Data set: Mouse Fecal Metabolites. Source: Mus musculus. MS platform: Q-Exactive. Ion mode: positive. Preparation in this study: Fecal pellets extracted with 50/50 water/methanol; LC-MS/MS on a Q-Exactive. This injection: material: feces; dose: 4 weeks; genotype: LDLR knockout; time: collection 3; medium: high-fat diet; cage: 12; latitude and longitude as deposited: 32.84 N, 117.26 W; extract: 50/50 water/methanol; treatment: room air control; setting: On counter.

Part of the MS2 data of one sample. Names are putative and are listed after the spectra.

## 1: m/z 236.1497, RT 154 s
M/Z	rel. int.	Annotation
55.0551	0.03
56.9653	0.04
67.0546	0.09	C5H7+ (C5H15NO5 lost)
69.0702	0.26	C5H9+ (C5H13NO5 lost)
79.0551	0.03
81.0701	0.05	C6H9+ (C4H13NO5 lost)
91.0553	0.03
93.0699	0.04
95.0856	0.05	C7H11+ (C3H11NO5 lost)
105.0709	0.03
107.0867	0.03
109.0662	0.02
109.1013	0.29	C8H13+ (C2H9NO5 lost)
110.1046	0.04
111.1182	0.07
119.0871	0.04
120.0821	0.03
121.0662	0.03
121.1028	0.02
124.0774	0.06
131.0509	0.02
131.0873	0.03
133.1031	0.03
137.0965	0.04
155.1067	0.32	C9H15O2+ (CH7NO3 lost)
156.1120	0.03
159.0672	0.03
159.1195	0.02
173.1175	1.00	C9H17O3+ (CH5NO2 lost)
174.1234	0.12
177.1301	0.06
183.1044	0.03
191.1465	0.04
196.0939	0.06
201.1153	0.10
219.1402	0.03
## 2: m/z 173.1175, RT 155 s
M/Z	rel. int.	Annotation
55.0547	0.05	C4H7+ (C5H10O3 lost)
56.9657	0.03
57.0344	0.03
59.0496	0.06	C3H7O+ (C6H10O2 lost)
67.0546	0.76	C5H7+ (C4H10O3 lost)
68.0585	0.04
69.0708	0.03
71.0501	0.03
81.0701	0.10	C6H9+ (C3H8O3 lost)
83.0857	0.08	C6H11+ (C3H6O3 lost)
85.0657	0.04
86.0966	0.05
91.0543	0.05	C7H7+ (C2H10O3 lost)
93.0699	0.04	C7H9+ (C2H8O3 lost)
95.0855	0.09	C7H11+ (C2H6O3 lost)
109.1013	1.00	C8H13+ (CH2O2 + H2O lost)
110.1047	0.12
111.0818	0.03
119.0857	0.07	C9H11+ (3 H2O lost)
122.0193	0.13
131.0877	0.03
132.0038	0.04
137.0966	0.05	C9H13O+ (2 H2O lost)
146.0622	0.21
150.0144	0.22
155.1089	0.03
173.1197	0.07
## 3: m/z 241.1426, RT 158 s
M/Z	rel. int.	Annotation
56.9652	0.81
67.0546	0.53	C5H7+ (C8H14O4 lost)
81.0700	0.73	C6H9+ (C7H12O4 lost)
91.0542	0.56	C7H7+ (C6H14O4 lost)
93.0699	0.68	C7H9+ (C6H12O4 lost)
95.0491	0.42	C6H7O+ (C7H14O3 lost)
95.0856	0.64	C7H11+ (C6H10O4 lost)
97.0650	0.38	C6H9O+ (C7H12O3 lost)
105.0700	0.40	C8H9+ (C5H12O4 lost)
107.0492	0.53	C7H7O+ (C6H14O3 lost)
107.0857	0.52	C8H11+ (C5H10O4 lost)
109.1013	0.43	C8H13+ (C5H8O4 lost)
111.0444	0.39	C6H7O2+ (C7H14O2 lost)
117.0700	0.35	C9H9+ (C4H12O4 lost)
119.0871	0.61
121.0650	0.75	C8H9O+ (C5H12O3 lost)
121.1029	0.42
124.0775	0.44
133.1014	1.00	C10H13+ (C3H8O4 lost)
139.1137	0.52
143.0875	0.34
145.1033	0.40
151.1122	0.36	C10H15O+ (C3H6O3 lost)
157.1223	0.42	C9H17O2+ (C4H4O2 lost)
159.1191	0.60
161.0960	0.89	C11H13O+ (C2H8O3 lost)
164.1095	0.47
167.1090	0.39
177.1275	0.48	C12H17O+ (CH2O2 + H2O lost)
179.1093	0.72
187.1124	0.62	C13H15O+ (3 H2O lost)
192.1024	0.75
197.1204	0.49
205.1225	0.88	C13H17O2+ (2 H2O lost)
219.0779	0.58
241.1463	0.40	C13H21O4+ precursor
## 4: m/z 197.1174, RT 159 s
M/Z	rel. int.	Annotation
55.0547	0.30	C4H7+ (C7H10O3 lost)
67.0546	0.73	C5H7+ (C6H10O3 lost)
69.0702	0.24	C5H9+ (C6H8O3 lost)
71.0131	1.00	C3H3O2+ (C8H14O lost)
74.0967	0.37
79.0544	0.35	C6H7+ (C5H10O3 lost)
81.0700	0.86	C6H9+ (C5H8O3 lost)
83.0493	0.22	C5H7O+ (C6H10O2 lost)
85.0293	0.15	C4H5O2+ (C7H12O lost)
91.0543	0.55	C7H7+ (C4H10O3 lost)
93.0709	0.43	C7H9+ (C4H8O3 lost)
95.0492	0.24	C6H7O+ (C5H10O2 lost)
95.0864	0.17	C7H11+ (C4H6O3 lost)
97.0648	0.20	C6H9O+ (C5H8O2 lost)
97.1022	0.20	C7H13+ (C4H4O3 lost)
105.0700	0.31	C8H9+ (C3H8O3 lost)
107.0857	0.67	C8H11+ (C3H6O3 lost)
108.0809	0.68
109.0661	0.15
109.1013	0.72	C8H13+ (C3H4O3 lost)
111.0817	0.17
113.0610	0.15
119.0860	0.23	C9H11+ (C2H6O3 lost)
123.1185	0.27
124.0760	0.65
125.0962	0.25	C8H13O+ (C3H4O2 lost)
127.1120	0.32	C8H15O+ (C3H2O2 lost)
133.1031	0.60
135.0805	0.30	C9H11O+ (C2H6O2 lost)
136.0760	0.29
139.1120	0.34	C9H15O+ (C2H2O2 lost)
150.0935	0.15
151.1120	0.34	C10H15O+ (CH2O2 lost)
153.0914	0.40	C9H13O2+ (C2H4O lost)
161.0962	0.22	C11H13O+ (2 H2O lost)
179.1095	0.28
## 5: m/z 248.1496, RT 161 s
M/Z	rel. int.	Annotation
81.0700	0.13	C6H9+ (C5H13NO5 lost)
84.0816	0.07
86.0973	0.11
91.0553	0.16	C7H7+ (C4H15NO5 lost)
93.0701	0.11	C7H9+ (C4H13NO5 lost)
95.0857	0.16	C7H11+ (C4H11NO5 lost)
105.0701	0.13	C8H9+ (C3H13NO5 lost)
107.0493	0.12	C7H7O+ (C4H15NO4 lost)
107.0857	0.13	C8H11+ (C3H11NO5 lost)
109.1013	0.14	C8H13+ (C3H9NO5 lost)
113.9640	0.20
119.0871	0.10
121.1028	0.09
124.0871	0.11
126.0238	0.09
131.0873	0.08
131.9745	0.16
133.1016	0.17	C10H13+ (CH9NO5 lost)
145.1033	0.10
147.1186	0.10
149.0982	0.09
151.1121	0.13	C10H15O+ (CH7NO4 lost)
159.1188	0.08
167.1067	1.00	C10H15O2+ (CH7NO3 lost)
168.1128	0.12
175.1145	0.07
175.1483	0.11
177.0909	0.20	C11H13O2+ (H9NO3 lost)
185.1352	0.09
195.1020	0.38	C11H15O3+ (2 H2O + NH3 lost)
203.1466	0.20
206.0785	0.08
213.1122	0.45	C11H17O4+ (H2O + NH3 lost)
214.1188	0.09
231.1415	0.17
243.0443	0.24
## 6: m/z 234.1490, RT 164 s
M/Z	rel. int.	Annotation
81.0700	0.03
83.0493	0.03
84.0808	0.03
91.0542	0.04
93.0698	0.04
101.0598	0.07	C5H9O2+ (C9H11N lost)
105.0700	0.03
107.0855	0.05	C8H11+ (C6H9NO2 lost)
109.1012	0.07	C8H13+ (C6H7NO2 lost)
119.0859	0.04	C9H11+ (C5H9NO2 lost)
129.0703	0.04
133.1014	0.16	C10H13+ (C4H7NO2 lost)
134.1049	0.04
147.0805	0.02
148.0759	0.04
151.1118	0.12	C10H15O+ (C4H5NO lost)
152.1155	0.03
157.0651	0.04
161.0954	0.03
173.0835	0.03
175.0755	0.91	C11H11O2+ (C3H9N lost)
176.0792	0.06
176.1071	0.03
179.1070	0.05	C11H15O2+ (C3H5N lost)
185.0600	0.03
188.1075	0.08	C12H14NO+ (C2H6O lost)
189.0927	0.05
189.1279	0.02
192.1381	0.03
201.1151	0.71	C13H15NO+•
202.1184	0.12
215.1277	0.06
216.1384	1.00	C14H18NO+ (H2O lost)
217.1414	0.20
218.1176	0.03
234.1487	0.21	C14H20NO2+ precursor
## 7: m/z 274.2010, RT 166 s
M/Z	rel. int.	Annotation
57.0703	0.12	C4H9+
71.0858	0.14	C5H11+
74.0602	0.02
84.0444	0.07	C4H6NO+ (C10H22O3 lost)
102.0550	0.36	C4H8NO2+ (C10H20O2 lost)
103.0582	0.02
107.0491	0.03
116.0707	0.60	C5H10NO2+ (C9H18O2 lost)
117.0741	0.04
133.0650	0.02
147.0804	0.03
149.0961	0.02
162.0760	0.12	C6H12NO4+ (C8H16 lost)
214.1803	0.78	C12H24NO2+ (C2H4O2 lost)
215.1835	0.14
274.2008	1.00	C14H28NO4+ precursor
## 8: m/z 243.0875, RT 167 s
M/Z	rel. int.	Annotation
172.0869	0.17	C10H10N3+ (C2HNO2 lost)
173.0905	0.02
174.1029	0.01
190.0974	0.01
198.0661	0.02	C11H8N3O+ (CH3NO lost)
200.0821	0.04	C11H10N3O+ (HNCO lost)
201.0854	0.01
216.0767	0.15	C11H10N3O2+ (HCN lost)
217.0800	0.02
218.0927	0.01
243.0873	1.00	C12H11N4O2+ precursor
## 9: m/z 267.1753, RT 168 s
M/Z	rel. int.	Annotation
59.0496	0.04	C3H7O+
69.0703	0.05	C5H9+ (C14H14O lost)
81.0700	0.10	C6H9+ (C13H14O lost)
83.0856	0.04	C6H11+ (C13H12O lost)
95.0856	0.12	C7H11+ (C12H12O lost)
105.0700	0.04	C8H9+ (C11H14O lost)
107.0856	0.04	C8H11+ (C11H12O lost)
109.1025	0.04
117.0702	0.04	C9H9+ (C10H14O lost)
119.0858	0.06	C9H11+ (C10H12O lost)
131.0875	0.07
133.1016	0.13	C10H13+ (C9H10O lost)
143.0858	0.32	C11H11+ (C8H12O lost)
145.1014	0.10	C11H13+ (C8H10O lost)
155.0854	0.05	C12H11+ (C7H12O lost)
159.1192	0.04
161.0962	0.09	C11H13O+ (C8H10 lost)
167.0880	0.06
169.1013	0.05	C13H13+ (C6H10O lost)
173.0963	0.38	C12H13O+ (C7H10 lost)
181.1042	0.06
183.1171	0.05	C14H15+ (C5H8O lost)
185.0964	0.05	C13H13O+ (C6H10 lost)
187.1121	0.20	C13H15O+ (C6H8 lost)
195.1173	0.05	C15H15+ (C4H8O lost)
197.0965	0.13	C14H13O+ (C5H10 lost)
199.1123	0.10	C14H15O+ (C5H8 lost)
205.1592	0.04
209.1328	0.13	C16H17+ (C3H6O lost)
210.1396	0.08	C16H18+•
211.1120	0.24	C15H15O+ (C4H8 lost)
212.1152	0.05
225.1277	0.09	C16H17O+ (C3H6 lost)
238.1715	0.07	C18H22+•
249.1650	0.06	C19H21+ (H2O lost)
267.1743	1.00	C19H23O+ precursor
## 10: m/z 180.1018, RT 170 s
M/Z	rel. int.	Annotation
56.9653	0.04
79.0549	0.01
81.0707	0.02	C6H9+ (C4H5NO2 lost)
91.0550	0.02	C7H7+ (C3H7NO2 lost)
93.0700	0.04	C7H9+ (C3H5NO2 lost)
105.0705	0.01	C8H9+ (C2H5NO2 lost)
106.0662	0.02	C7H8N+ (C3H6O2 lost)
107.0857	0.03	C8H11+ (C2H3NO2 lost)
110.0967	0.02	C7H12N+ (C3H2O2 lost)
111.9695	0.01
114.0560	0.01	C5H8NO2+ (C5H6 lost)
119.0506	0.02
120.0810	0.13	C8H10N+ (C2H4O2 lost)
121.0663	0.03
121.0891	0.08	C8H11N+•
121.1013	0.06	C9H13+ (CHNO2 lost)
123.0812	0.01	C8H11O+ (C2H3NO lost)
126.0567	0.01
134.0970	0.03	C9H12N+ (CH2O2 lost)
135.0454	0.01
135.0824	0.02
135.1185	0.02
136.0761	0.13	C8H10NO+ (C2H4O lost)
136.1122	0.03	C9H14N+ (CO2 lost)
137.0600	0.24	C8H9O2+ (C2H5N lost)
138.0917	0.15	C8H12NO+ (C2H2O lost)
139.0971	0.01
147.0459	0.02
162.0935	0.04
163.0390	0.04
163.1137	0.02
164.0706	0.15	C9H10NO2+ (CH4 lost)
168.0392	0.09
175.0282	0.03
177.0448	0.05
180.1020	1.00	C10H14NO2+ precursor
## 11: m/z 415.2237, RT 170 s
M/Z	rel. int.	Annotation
70.0654	0.25	C4H8N+
72.0811	1.00	C4H10N+
86.0965	0.73	C5H12N+
107.0492	0.26	C7H7O+
120.0809	0.06	C8H10N+
126.0221	0.06
127.0868	0.29	C6H11N2O+
130.0654	0.05	C9H8N+
132.0810	0.06	C9H10N+
137.0600	0.37	C8H9O2+
143.1181	0.09	C7H15N2O+
149.0599	0.10	C9H9O2+
159.0917	0.18	C10H11N2+
170.0602	0.08	C11H8NO+
171.1133	0.06	C8H15N2O2+
179.0704	0.10	C10H11O3+
185.1651	0.17	C10H21N2O+
187.0869	0.12	C11H11N2O+
188.0710	0.17	C11H10NO2+
205.0976	0.10	C11H13N2O2+
213.1603	0.08	C11H21N2O2+
220.1333	0.89	C13H18NO2+ (C10H13NO3 lost)
221.1366	0.13
229.1552	0.08	C11H21N2O3+ (C12H10O2 lost)
237.1597	0.59	C13H21N2O2+ (C10H10O3 lost)
238.1628	0.09
245.1856	0.06	C12H25N2O3+ (C11H6O2 lost)
250.1434	0.67	C14H20NO3+ (C9H11NO2 lost)
251.1470	0.12
258.1598	0.12	C17H22O2+•
267.1700	0.48	C14H23N2O3+ (C9H8O2 lost)
268.1737	0.08
286.1543	0.12
301.1532	0.06	C17H21N2O3+ (C6H10O2 lost)
318.1804	0.06
415.2236	0.36	C23H31N2O5+ precursor
## 12: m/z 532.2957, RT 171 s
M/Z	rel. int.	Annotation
70.0654	0.47	C4H8N+
72.0811	0.40	C4H10N+
84.0452	0.10	C4H6NO+
84.0809	0.13	C5H10N+
85.0398	0.11
86.0965	0.92	C5H12N+
95.0865	0.10	C7H11+
102.0915	0.26	C5H12NO+
110.0727	0.12
116.0705	0.11	C5H10NO2+
120.0810	0.29	C8H10N+
126.0221	1.00	C2H8NO3S+
129.1041	0.11
136.0777	0.14
157.1016	0.12	C12H13+
159.0939	0.22
159.1191	0.12	C9H19S+
180.1024	0.13	C10H14NO2+
197.1322	0.10	C15H17+
199.1489	0.16	C15H19+
208.0673	0.27
209.1329	0.20	C16H17+
211.1484	0.15	C16H19+
223.1515	0.10	C14H23S+
225.1673	0.11	C14H25S+
227.1432	0.19	C16H19O+
235.1482	0.19	C18H19+
253.1623	0.17	C15H25OS+
317.2260	0.39	C24H29+
318.2289	0.13
335.2365	0.83	C24H31O+ (C2H15NO7S lost)
336.2396	0.24
353.2472	0.24	C24H33O2+ (C2H13NO6S lost)
460.2520	0.51	C26H38NO4S+ (H8O4 lost)
461.2542	0.19
478.2616	0.40	C26H40NO5S+ (3 H2O lost)

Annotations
1 (236.1497): Ion C10H22NO5+, likely [M+NH4]+ of C10H18O5; structure open.
Chance of each structure for C10H18O5 [M+NH4]+: 2-Hydroxydecanedioic acid, O=C(O)CCCCCCCC(O)C(=O)O: 0.24 | not listed: 0.76
2 (173.1175): Ion formula C9H17O3+; adduct and structure open. May be an in-source fragment. Confidence 1.00.
3 (241.1426): Ion formula C13H21O4+; adduct and structure open.
4 (197.1174): Ion formula C11H17O3+; adduct and structure open. Confidence 1.00.
5 (248.1496): Ion C11H22NO5+, likely [M+NH4]+ of C11H18O5; structure open. Confidence 0.97.
6 (234.1490): Ion formula C14H20NO2+; adduct and structure open. Confidence 1.00.
7 (274.2010): Ion C14H28NO4+, likely [M+H]+ of C14H27NO4; structure open. Likely class: Carboxylic acids and derivatives. Confidence 0.89.
8 (243.0875): [M+H]+ of lumichrome (C12H10N4O2); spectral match. Cc1cc2nc3[nH]c(=O)[nH]c(=O)c3nc2cc1C A positional isomer or stereoisomer could give the same spectrum. Belongs to Organoheterocyclic compounds > Pteridines and derivatives.
9 (267.1753): Ion formula C19H23O+; adduct and structure open. Confidence 0.99.
10 (180.1018): Ion formula C10H14NO2+; adduct and structure open. May be an in-source fragment. Confidence 0.99.
11 (415.2237): Ion C23H31N2O5+, likely [M+H]+ of C23H30N2O5; structure open. Confidence 0.93.
Chance of each structure for C23H30N2O5 [M+H]+: COc1cc(CCC(=O)NCCCCNC(=O)CCc2ccc(O)cc2)ccc1O (in silico): 0.21 | not listed: 0.79
12 (532.2957): Ion C26H46NO8S+, likely [M+H]+ of C26H45NO8S; structure open. Likely class: Steroids and steroid derivatives.
Chance of each structure for C26H45NO8S [M+H]+: CC(CCC(=O)NCCS(=O)(=O)O)C1CCC2(O)C3C(O)CC4CC(O)CC(O)C4(C)C3CCC12C: 0.04 | CC(CCC(=O)NCCS(=O)(=O)O)C1CCC2C3C(O)C(O)C4CC(O)CCC4(C)C3CC(O)C12C (in silico): 0.03 | CC(CCC(=O)NCCS(=O)(=O)O)C1C(O)CC2C3C(O)C(O)C4CC(O)CCC4(C)C3CCC21C (in silico): 0.03 | not listed: 0.90
